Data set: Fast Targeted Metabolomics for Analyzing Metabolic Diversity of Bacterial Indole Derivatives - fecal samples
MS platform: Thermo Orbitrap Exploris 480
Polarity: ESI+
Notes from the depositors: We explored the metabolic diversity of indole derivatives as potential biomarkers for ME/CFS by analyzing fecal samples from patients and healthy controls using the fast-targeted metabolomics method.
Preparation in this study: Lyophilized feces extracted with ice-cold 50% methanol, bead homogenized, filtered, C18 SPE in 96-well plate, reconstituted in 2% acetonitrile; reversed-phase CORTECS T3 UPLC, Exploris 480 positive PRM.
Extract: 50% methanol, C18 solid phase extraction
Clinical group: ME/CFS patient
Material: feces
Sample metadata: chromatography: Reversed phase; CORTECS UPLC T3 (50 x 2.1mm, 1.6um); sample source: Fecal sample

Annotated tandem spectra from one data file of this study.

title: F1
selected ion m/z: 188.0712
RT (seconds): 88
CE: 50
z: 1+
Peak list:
146.061: 999 "C9H8NO+ loss of C2H2O"; 118.066: 636 "C8H8N+ loss of C3H2O2"; 144.082: 455 "C10H10N+ loss of CO2"; 188.072: 371 "C11H10NO2+ (precursor)"
160.076: 299 "C10H10NO+ loss of CO"; 84.045: 286 "C4H6NO+"; 91.055: 286 "C7H7+ loss of C4H3NO2"; 100.076: 268
142.087: 252; 70.066: 238; 142.123: 226; 154.161: 224
170.061: 210 "C11H8NO+ loss of H2O"; 119.050: 194 "C8H7O+ loss of C3H3NO"; 170.082: 193; 132.089: 184
105.070: 183 "C8H9+ loss of C3HNO2"; 56.050: 178 "C3H6N+"; 128.071: 178; 140.071: 174
50.051: 170; 142.069: 170
$$$$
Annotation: Ion formula C11H10NO2+; adduct and structure open. Class: Indoles and derivatives. Confidence 1.00.

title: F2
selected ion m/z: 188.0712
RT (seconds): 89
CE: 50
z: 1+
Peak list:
146.061: 999 "C9H8NO+ loss of C2H2O"; 118.066: 601 "C8H8N+ loss of C3H2O2"; 188.071: 561 "C11H10NO2+ (precursor)"; 170.061: 319 "C11H8NO+ loss of H2O"
100.076: 318; 84.045: 299 "C4H6NO+"; 144.081: 281 "C10H10N+ loss of CO2"; 160.076: 271 "C10H10NO+ loss of CO"
142.069: 206; 98.061: 202; 55.054: 189; 128.071: 176
86.060: 165; 58.065: 162; 111.045: 154 "C6H7O2+ loss of C5H3N"; 70.065: 145
131.872: 143; 114.055: 141; 72.081: 138; 102.921: 131
73.993: 128
$$$$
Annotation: Ion formula C11H10NO2+; adduct and structure open. Class: Indoles and derivatives. Confidence 1.00.

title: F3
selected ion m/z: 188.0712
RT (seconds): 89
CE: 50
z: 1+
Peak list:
146.061: 999 "C9H8NO+ loss of C2H2O"; 118.066: 783 "C8H8N+ loss of C3H2O2"; 188.072: 442 "C11H10NO2+ (precursor)"; 144.082: 372 "C10H10N+ loss of CO2"
142.087: 257; 84.081: 234; 56.050: 232 "C3H6N+"; 142.124: 230
84.045: 206 "C4H6NO+"; 55.054: 194; 86.097: 190; 100.076: 188
72.081: 174; 154.125: 161; 128.071: 159; 170.061: 159 "C11H8NO+ loss of H2O"
58.065: 146
$$$$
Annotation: Ion formula C11H10NO2+; adduct and structure open. Confidence 1.00.

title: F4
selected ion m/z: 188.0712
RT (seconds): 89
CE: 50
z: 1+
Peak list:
146.061: 999 "C9H8NO+ loss of C2H2O"; 118.066: 673 "C8H8N+ loss of C3H2O2"; 188.072: 466 "C11H10NO2+ (precursor)"; 144.082: 282 "C10H10N+ loss of CO2"
170.082: 212; 142.123: 194; 84.045: 193 "C4H6NO+"; 160.076: 185 "C10H10NO+ loss of CO"
161.061: 178 "C10H9O2+ loss of HCN"; 142.087: 159; 142.067: 150; 88.930: 149
170.061: 145 "C11H8NO+ loss of H2O"; 110.061: 145; 153.194: 144; 100.076: 143
126.107: 137; 131.937: 132; 178.972: 130; 154.095: 129
154.058: 126; 106.074: 122
$$$$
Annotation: Ion formula C11H10NO2+; adduct and structure open. Confidence 1.00.

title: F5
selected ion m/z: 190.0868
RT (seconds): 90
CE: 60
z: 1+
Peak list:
162.056: 999 "C9H8NO2+ loss of C2H4"; 162.064: 968; 190.087: 964 "C11H12NO2+ (precursor)"; 162.092: 960 "C10H12NO+ loss of CO"
55.054: 944 "C4H7+"; 144.081: 785 "C10H10N+ loss of CH2O2"; 105.070: 762 "C8H9+ loss of C3H3NO2"; 130.066: 657 "C9H8N+ loss of C2H4O2"
57.034: 630 "C3H5O+"; 86.061: 630 "C4H8NO+"; 72.081: 627; 120.081: 595 "C8H10N+ loss of C3H2O2"
106.066: 532 "C7H8N+ loss of C4H4O2"; 147.069: 510 "C9H9NO+•"; 92.058: 466; 56.050: 418 "C3H6N+"
91.055: 382 "C7H7+ loss of C4H5NO2"; 86.953: 370; 148.077: 342 "C9H10NO+ loss of C2H2O"; 175.084: 320
153.964: 310
$$$$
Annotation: Ion formula C11H12NO2+; adduct and structure open. Confidence 0.97.

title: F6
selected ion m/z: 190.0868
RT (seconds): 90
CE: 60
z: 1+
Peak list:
190.087: 999 "C11H12NO2+ (precursor)"; 162.055: 585 "C9H8NO2+ loss of C2H4"; 162.063: 549; 162.092: 523 "C10H12NO+ loss of CO"
130.066: 443 "C9H8N+ loss of C2H4O2"; 86.060: 394 "C4H8NO+"; 91.055: 374 "C7H7+ loss of C4H5NO2"; 56.050: 352 "C3H6N+"
55.054: 338 "C4H7+"; 144.081: 321 "C10H10N+ loss of CH2O2"; 172.076: 315 "C11H10NO+ loss of H2O"; 120.082: 313 "C8H10N+ loss of C3H2O2"
58.065: 300 "C3H8N+"; 98.060: 295 "C5H8NO+ loss of C6H4O"; 154.097: 291; 145.065: 278 "C10H9O+ loss of CH3NO"
116.058: 277; 154.114: 268; 147.068: 259 "C9H9NO+•"; 75.980: 237
153.967: 235; 154.036: 231
$$$$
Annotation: Ion formula C11H12NO2+; adduct and structure open. Confidence 0.99.
Ranked candidates for C11H11NO2 [M+H]+: Indole-3-propionic acid, O=C(O)CCc1c[nH]c2ccccc12, p=13% | not listed, p=87%

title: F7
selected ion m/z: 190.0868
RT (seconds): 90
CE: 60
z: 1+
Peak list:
190.087: 999 "C11H12NO2+ (precursor)"; 144.081: 645 "C10H10N+ loss of CH2O2"; 162.056: 557 "C9H8NO2+ loss of C2H4"; 162.064: 437
55.055: 377 "C4H7+"; 58.065: 334 "C3H8N+"; 145.066: 323 "C10H9O+ loss of CH3NO"; 130.066: 306 "C9H8N+ loss of C2H4O2"
106.074: 305; 147.069: 288 "C9H9NO+•"; 72.081: 287; 86.061: 286 "C4H8NO+"
94.065: 267 "C6H8N+ loss of C5H4O2"; 56.050: 261 "C3H6N+"; 148.077: 260 "C9H10NO+ loss of C2H2O"; 95.050: 238 "C6H7O+ loss of C5H5NO"
70.066: 229 "C4H8N+"; 144.103: 225; 119.078: 216; 93.947: 212
60.959: 198; 162.092: 198 "C10H12NO+ loss of CO"
$$$$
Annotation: Ion formula C11H12NO2+; adduct and structure open. Confidence 0.99.
Ranked candidates for C11H11NO2 [M+H]+: Indole-3-propionic acid, O=C(O)CCc1c[nH]c2ccccc12, p=48% | not listed, p=52%

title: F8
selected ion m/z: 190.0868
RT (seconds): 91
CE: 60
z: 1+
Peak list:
190.087: 999 "C11H12NO2+ (precursor)"; 144.081: 739 "C10H10N+ loss of CH2O2"; 55.054: 732 "C4H7+"; 162.056: 720 "C9H8NO2+ loss of C2H4"
58.065: 668 "C3H8N+"; 162.064: 606; 56.050: 596 "C3H6N+"; 86.060: 592 "C4H8NO+"
91.055: 471 "C7H7+ loss of C4H5NO2"; 144.139: 428; 43.018: 426 "C2H3O+"; 134.097: 417 "C9H12N+ loss of C2O2"
72.081: 413; 70.065: 411 "C4H8N+"; 148.077: 382 "C9H10NO+ loss of C2H2O"; 154.110: 381
162.092: 379 "C10H12NO+ loss of CO"; 95.049: 370 "C6H7O+ loss of C5H5NO"; 101.060: 365 "C5H9O2+ loss of C6H3N"; 117.070: 358 "C9H9+ loss of C2H3NO2"
81.070: 355 "C6H9+"; 79.055: 349 "C6H7+"
$$$$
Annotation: Ion formula C11H12NO2+; adduct and structure open. Confidence 1.00.
Ranked candidates for C11H11NO2 [M+H]+: Indole-3-propionic acid, O=C(O)CCc1c[nH]c2ccccc12, p=12% | not listed, p=88%

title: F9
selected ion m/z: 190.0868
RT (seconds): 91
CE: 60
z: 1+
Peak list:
190.087: 999 "C11H12NO2+ (precursor)"; 58.065: 729 "C3H8N+"; 144.081: 651 "C10H10N+ loss of CH2O2"; 162.092: 582 "C10H12NO+ loss of CO"
162.056: 561 "C9H8NO2+ loss of C2H4"; 82.065: 539 "C5H8N+"; 56.050: 510 "C3H6N+"; 118.066: 477 "C8H8N+ loss of C3H4O2"
55.054: 474 "C4H7+"; 105.070: 474 "C8H9+ loss of C3H3NO2"; 91.055: 451 "C7H7+ loss of C4H5NO2"; 86.060: 440 "C4H8NO+"
148.076: 439 "C9H10NO+ loss of C2H2O"; 120.081: 430 "C8H10N+ loss of C3H2O2"; 92.058: 395; 175.064: 393 "C10H9NO2+•"
162.064: 376; 132.081: 370 "C9H10N+ loss of C2H2O2"; 120.090: 357; 102.055: 345 "C4H8NO2+ loss of C7H4"
67.055: 325 "C5H7+"; 106.074: 304
$$$$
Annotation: Ion formula C11H12NO2+; adduct and structure open. Confidence 0.98.

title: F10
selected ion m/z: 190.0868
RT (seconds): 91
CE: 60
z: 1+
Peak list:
130.066: 999 "C9H8N+ loss of C2H4O2"; 190.087: 834 "C11H12NO2+ (precursor)"; 144.081: 689 "C10H10N+ loss of CH2O2"; 86.061: 617 "C4H8NO+"
162.092: 593 "C10H12NO+ loss of CO"; 105.070: 581 "C8H9+ loss of C3H3NO2"; 117.070: 533 "C9H9+ loss of C2H3NO2"; 162.056: 466 "C9H8NO2+ loss of C2H4"
91.055: 452 "C7H7+ loss of C4H5NO2"; 55.054: 448 "C4H7+"; 120.089: 407; 120.081: 397 "C8H10N+ loss of C3H2O2"
134.097: 391 "C9H12N+ loss of C2O2"; 57.034: 390 "C3H5O+"; 72.081: 381; 148.077: 360 "C9H10NO+ loss of C2H2O"
100.076: 335; 162.128: 304; 79.054: 303 "C6H7+"; 106.066: 293 "C7H8N+ loss of C4H4O2"
147.068: 288 "C9H9NO+•"; 134.106: 286
$$$$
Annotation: Ion formula C11H12NO2+; adduct and structure open. Confidence 1.00.

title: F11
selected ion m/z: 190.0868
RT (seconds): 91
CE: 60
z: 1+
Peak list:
130.066: 999 "C9H8N+ loss of C2H4O2"; 55.018: 264 "C3H3O+"; 190.087: 172 "C11H12NO2+ (precursor)"; 144.082: 143 "C10H10N+ loss of CH2O2"
162.055: 112 "C9H8NO2+ loss of C2H4"; 162.092: 110 "C10H12NO+ loss of CO"; 172.098: 102; 55.055: 95 "C4H7+"
121.065: 94 "C8H9O+ loss of C3H3NO"; 147.068: 94; 86.060: 83 "C4H8NO+"; 106.074: 80
72.081: 78; 91.055: 77 "C7H7+ loss of C4H5NO2"; 145.066: 76 "C10H9O+ loss of CH3NO"; 67.054: 67 "C5H7+"
134.097: 60 "C9H12N+ loss of C2O2"; 120.089: 56; 148.076: 52 "C9H10NO+ loss of C2H2O"; 172.077: 51 "C11H10NO+ loss of H2O"
118.066: 51 "C8H8N+ loss of C3H4O2"; 105.070: 48 "C8H9+ loss of C3H3NO2"
$$$$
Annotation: Ion formula C11H12NO2+; adduct and structure open. Confidence 1.00.

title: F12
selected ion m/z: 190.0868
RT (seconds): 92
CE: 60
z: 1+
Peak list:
130.066: 999 "C9H8N+ loss of C2H4O2"; 55.018: 202 "C3H3O+"; 144.081: 136 "C10H10N+ loss of CH2O2"; 55.054: 120 "C4H7+"
190.087: 103 "C11H12NO2+ (precursor)"; 162.092: 93 "C10H12NO+ loss of CO"; 172.076: 92 "C11H10NO+ loss of H2O"; 72.081: 89
162.056: 87 "C9H8NO2+ loss of C2H4"; 147.068: 82; 58.065: 81 "C3H8N+"; 84.081: 79
91.055: 74 "C7H7+ loss of C4H5NO2"; 117.071: 74 "C9H9+ loss of C2H3NO2"; 120.090: 68; 134.097: 66 "C9H12N+ loss of C2O2"
86.061: 65 "C4H8NO+"; 146.061: 60 "C9H8NO+ loss of C2H4O"; 118.066: 57 "C8H8N+ loss of C3H4O2"; 56.050: 56 "C3H6N+"
154.062: 54; 70.065: 53 "C4H8N+"
$$$$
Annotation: Ion formula C11H12NO2+; adduct and structure open. Class: Indoles and derivatives. Confidence 1.00.
